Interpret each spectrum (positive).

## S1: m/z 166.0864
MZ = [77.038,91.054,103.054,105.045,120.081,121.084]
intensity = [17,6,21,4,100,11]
ion = ["C6H5+ phenyl","C7H7+ benzyl/tropylium","C8H7+ (loss of CH5NO2)","","C8H10N+ phenylalanine immonium",""]
Call: Best structure, with high confidence: Phenylalanine, NC(Cc1ccccc1)C(=O)O (C9H11NO2, [M+H]+). Confidence 0.94. RT 183 s.
Possible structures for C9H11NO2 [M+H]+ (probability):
Phenylalanine, NC(Cc1ccccc1)C(=O)O 94%
other 6%

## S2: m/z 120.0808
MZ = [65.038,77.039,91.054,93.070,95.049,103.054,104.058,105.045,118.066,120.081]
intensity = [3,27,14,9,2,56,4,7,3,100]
ion = ["C5H5+ (loss of C3H5N)","C6H5+ (loss of C2H5N)","C7H7+ (loss of CH3N)","C7H9+ (loss of HCN)","","C8H7+ (loss of NH3)","","","","precursor"]
Call: Composition C8H10N+; not identified further. Possibly formed in the source. Confidence 1.00. RT 185 s.

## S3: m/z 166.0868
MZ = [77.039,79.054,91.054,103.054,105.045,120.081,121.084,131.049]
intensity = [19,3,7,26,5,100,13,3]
ion = ["C6H5+ phenyl","","C7H7+ benzyl/tropylium","C8H7+ (loss of CH5NO2)","","C8H10N+ phenylalanine immonium","",""]
Call: Best structure, with high confidence: Phenylalanine, NC(Cc1ccccc1)C(=O)O (C9H11NO2, [M+H]+). Class: Carboxylic acids and derivatives. Confidence 0.94. RT 186 s.
Possible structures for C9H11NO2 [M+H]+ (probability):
Phenylalanine, NC(Cc1ccccc1)C(=O)O 94%
other 6%

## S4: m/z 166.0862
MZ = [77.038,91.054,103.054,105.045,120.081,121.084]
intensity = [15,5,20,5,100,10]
ion = ["C6H5+ phenyl","C7H7+ benzyl/tropylium","C8H7+ (loss of CH5NO2)","","C8H10N+ phenylalanine immonium",""]
Call: [M+H]+ of Phenylalanine (C9H11NO2); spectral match. NC(Cc1ccccc1)C(=O)O Stereochemistry is not determined. RT 181 s.

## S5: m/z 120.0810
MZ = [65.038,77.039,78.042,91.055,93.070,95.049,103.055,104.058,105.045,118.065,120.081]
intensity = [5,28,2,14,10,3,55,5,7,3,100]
ion = ["C5H5+ (loss of C3H5N)","C6H5+ (loss of C2H5N)","","C7H7+ (loss of CH3N)","C7H9+ (loss of HCN)","","C8H7+ (loss of NH3)","","","","precursor"]
Call: Composition C8H10N+; not identified further. Possibly formed in the source. Confidence 1.00. RT 188 s.

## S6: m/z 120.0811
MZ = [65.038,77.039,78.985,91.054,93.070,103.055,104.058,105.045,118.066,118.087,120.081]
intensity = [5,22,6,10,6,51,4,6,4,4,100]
ion = ["C5H5+ (loss of C3H5N)","C6H5+ (loss of C2H5N)","","C7H7+ (loss of CH3N)","C7H9+ (loss of HCN)","C8H7+ (loss of NH3)","","","","","precursor"]
Call: Composition C8H10N+; not identified further. Possibly formed in the source. Confidence 1.00. RT 180 s.

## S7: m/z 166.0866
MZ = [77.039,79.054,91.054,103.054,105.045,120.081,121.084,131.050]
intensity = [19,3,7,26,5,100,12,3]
ion = ["C6H5+ phenyl","","C7H7+ benzyl/tropylium","C8H7+ (loss of CH5NO2)","","C8H10N+ phenylalanine immonium","",""]
Call: Best structure, with high confidence: Phenylalanine, NC(Cc1ccccc1)C(=O)O (C9H11NO2, [M+H]+). Class: Carboxylic acids and derivatives. Confidence 0.94. RT 188 s.
Possible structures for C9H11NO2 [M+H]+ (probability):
Phenylalanine, NC(Cc1ccccc1)C(=O)O 94%
other 6%

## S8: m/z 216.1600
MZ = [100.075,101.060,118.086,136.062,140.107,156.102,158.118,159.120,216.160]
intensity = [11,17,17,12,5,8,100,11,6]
ion = ["C5H10NO+ (loss of C6H12O2)","C5H9O2+ (loss of C6H13NO)","C5H12NO2+ (loss of C6H10O)","","C8H14NO+ (loss of C3H8O2)","C8H14NO2+ (loss of C3H8O)","C8H16NO2+ (loss of C3H6O)","","precursor"]
Call: Likely formula C11H21NO3 ([M+H]+, ion C11H22NO3+). Confidence 0.93. RT 188 s.

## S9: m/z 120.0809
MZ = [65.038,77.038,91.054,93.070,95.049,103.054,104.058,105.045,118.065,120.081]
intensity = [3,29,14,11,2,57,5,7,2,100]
ion = ["C5H5+ (loss of C3H5N)","C6H5+ (loss of C2H5N)","C7H7+ (loss of CH3N)","C7H9+ (loss of HCN)","","C8H7+ (loss of NH3)","","","","precursor"]
Call: Composition C8H10N+; not identified further. Possibly formed in the source. Confidence 1.00. RT 183 s.

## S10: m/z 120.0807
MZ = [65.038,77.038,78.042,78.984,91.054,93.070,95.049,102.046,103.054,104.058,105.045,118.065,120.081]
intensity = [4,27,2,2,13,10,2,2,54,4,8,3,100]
ion = ["C5H5+ (loss of C3H5N)","C6H5+ (loss of C2H5N)","","","C7H7+ (loss of CH3N)","C7H9+ (loss of HCN)","","","C8H7+ (loss of NH3)","","","","precursor"]
Call: Composition C8H10N+; not identified further. Possibly formed in the source. Confidence 1.00. RT 182 s.

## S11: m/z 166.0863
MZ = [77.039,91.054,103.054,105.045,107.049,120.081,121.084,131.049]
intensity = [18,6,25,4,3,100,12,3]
ion = ["C6H5+ phenyl","C7H7+ benzyl/tropylium","C8H7+ (loss of CH5NO2)","","","C8H10N+ phenylalanine immonium","",""]
Call: Best structure, with high confidence: Phenylalanine, NC(Cc1ccccc1)C(=O)O (C9H11NO2, [M+H]+). Class: Carboxylic acids and derivatives. Confidence 0.94. RT 185 s.
Possible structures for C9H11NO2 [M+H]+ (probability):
Phenylalanine, NC(Cc1ccccc1)C(=O)O 94%
other 6%

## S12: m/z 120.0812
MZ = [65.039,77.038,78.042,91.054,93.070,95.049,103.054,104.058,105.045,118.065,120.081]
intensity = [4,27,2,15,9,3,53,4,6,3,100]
ion = ["C5H5+ (loss of C3H5N)","C6H5+ (loss of C2H5N)","","C7H7+ (loss of CH3N)","C7H9+ (loss of HCN)","","C8H7+ (loss of NH3)","","","","precursor"]
Call: Composition C8H10N+; not identified further. Possibly formed in the source. Confidence 1.00. RT 186 s.

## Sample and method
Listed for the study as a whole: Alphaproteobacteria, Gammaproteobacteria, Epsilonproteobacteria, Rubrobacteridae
Instrument: maXis
Preparation in this study: Cultures (100 mL, mostly ASW/HD 1:10) grown 3-5 days; biomass extracted with acetone, reconstituted in acetonitrile; UPLC C18 column, positive ESI, Bruker maXis HD QToF, data-dependent MS/MS.
Material: bacterial cells
Extract: acetone extract of biomass
Method: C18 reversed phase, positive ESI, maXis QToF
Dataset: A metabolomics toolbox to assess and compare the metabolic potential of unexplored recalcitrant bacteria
